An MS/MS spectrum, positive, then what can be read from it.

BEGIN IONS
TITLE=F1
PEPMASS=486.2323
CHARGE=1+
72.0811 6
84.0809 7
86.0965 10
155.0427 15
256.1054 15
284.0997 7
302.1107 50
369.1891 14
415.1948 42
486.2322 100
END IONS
C22H33N5NaO6+; most likely C22H33N5O6 as [M+Na]+. No structure assigned. Class: Polypeptides. Another ion of the same compound would help confirm this. tR 169 s.
Annotated peaks: 486.2322 = C22H33N5NaO6+ precursor; 415.1948 = C19H28N4NaO5+; 369.1891 = C18H26N4NaO3+; 256.1054 = C12H15N3NaO2+; 155.0427 = C4H8N2NaO3+; 86.0965 = C5H12N+; 84.0809 = C5H10N+; 72.0811 = C4H10N+

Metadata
Organism: Mus musculus
Instrument: Q Exactive
Sample: latitude and longitude as deposited: 42.06 N, 87.67 W; extract: methanol-water (1:1); sleep: ad libitum; method: C18 reverse phase, positive mode, Q Exactive; time: pre sleep deprivation; strain: C57BL/6N; treatment: BBS (control); material: stool
Study: ONR Primary - Stool
Keywords: sleep, GNPS, ONR, Stool, Metabolomics
